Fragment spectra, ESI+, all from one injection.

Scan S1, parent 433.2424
97.1016;21[C7H13+] 107.0837;5 109.1005;6[C8H13+] 124.0853;8 125.0953;57[C8H13O+] 135.0807;5[C9H11O+] 153.0892;9 171.1020;38[C9H15O3+] 175.1092;5 189.1115;37[C9H17O4+] 204.0433;14 227.1277;100[C12H19O4+] 228.1308;18 245.1384;52[C12H21O5+] 246.1441;13 397.2224;13[C21H33O7+ (loss of 2 H2O)] 415.2314;17[C21H35O8+ (loss of H2O)] 431.2428;7
Annotation: Best ion formula, uncertain: C21H37O9+. It comes off at 293 s.

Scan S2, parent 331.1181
105.0327;22[C7H5O+] 106.0354;2 113.0598;14[C6H9O2+] 121.0279;84[C7H5O2+] 122.0315;9 149.0596;99[C9H9O2+] 150.0605;6 165.0543;100[C9H9O3+] 166.0567;7
Annotation: Ion C18H19O6+, likely [M+H]+ of C18H18O6; structure open. Class: Benzene and substituted derivatives. Confidence 0.95. It comes off at 308 s.
Chance of each structure for C18H18O6 [M+H]+: O=C(OCCOCCOC(=O)c1ccc(O)cc1)c1ccccc1 (in silico), p=15%; O=C(OCCOCCOC(=O)c1ccccc1O)c1ccccc1 (in silico), p=3%; not listed, p=82%

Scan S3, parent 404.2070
93.0694;22[C7H9+] 105.0691;83[C8H9+] 106.0746;8 111.0409;6 119.0490;5[C8H7O+] 121.0642;100[C8H9O+] 122.0691;5 129.0536;20[C6H9O3+] 147.0635;5
Annotation: Ion C22H30NO6+, likely [M+NH4]+ of C22H26O6; structure open. Confidence 0.95. It comes off at 320 s.
Chance of each structure for C22H26O6 [M+NH4]+: Cc1ccc(C2OC3COC(c4ccc(C)cc4)OC3C(C(O)CO)O2)cc1, p=47%; Cc1ccc(C2OCC(C(O)C(O)C3COC(c4ccc(C)cc4)O3)O2)cc1, p=9%; Cc1ccccc1C1OC2COC(c3ccccc3C)OC2C(C(O)CO)O1, p=4%; Cc1ccc(C2OCC(C3OC(c4ccc(C)cc4)OC3C(O)CO)O2)cc1, p=3%; not listed, p=37%

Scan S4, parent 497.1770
89.0594;1[C4H9O2+] 149.0579;1[C7H10NaO2+] 157.0846;1 233.0786;21 234.0835;3 261.1084;7[C13H18NaO4+] 285.0584;1 305.1006;1 375.1415;1 381.0950;23[C19H18NaO7+] 382.0970;5 495.2888;1 497.1769;100[precursor]
Annotation: Ion C25H30NaO9+, likely [M+Na]+ of C25H30O9; structure open. Class: Benzene and substituted derivatives. Confidence 0.92. It comes off at 338 s.

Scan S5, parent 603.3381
97.1010;13[C7H13+] 125.0948;34[C8H13O+] 153.0907;15[C9H13O2+] 171.1017;31[C9H15O3+] 189.1117;48[C9H17O4+] 190.1210;11 227.1288;100[C12H19O4+] 245.1390;15[C12H21O5+] 365.1342;23 379.2101;10[C21H31O6+] 397.2204;91[C21H33O7+] 398.2257;14 415.2318;85[C21H35O8+] 416.2395;20 549.3110;15[C30H45O9+ (loss of 3 H2O)] 567.3116;17[C30H47O10+ (loss of 2 H2O)] 585.3268;20[C30H49O11+ (loss of H2O)] 601.3643;10
Annotation: Composition C30H51O12+; not identified further. Another ion of the same compound would help confirm this. Confidence 0.90. It comes off at 350 s.

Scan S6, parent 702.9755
89.0629;16 121.0701;11 124.0855;6 133.0919;30 144.0832;10[C7H11FNO+] 147.0879;6 163.0835;5 165.0982;6 166.0987;10[C8H17KN+] 177.1210;18[C8H15F2N2+] 188.1130;6 247.2181;23 291.2462;19 365.1537;100 366.1583;8 407.2240;7 451.2508;8 495.2814;5
Annotation: Level 4: C20H23BrF2N2O16 | [M+K]+. It comes off at 418 s.

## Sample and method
Sample origin: Homo sapiens
Acquired on: maXis
Preparation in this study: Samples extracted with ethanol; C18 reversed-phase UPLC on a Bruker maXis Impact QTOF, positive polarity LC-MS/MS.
Material: skin swab
Clinical group: healthy late preterm infant
Method: C18 RP-UPLC maXis Impact positive mode
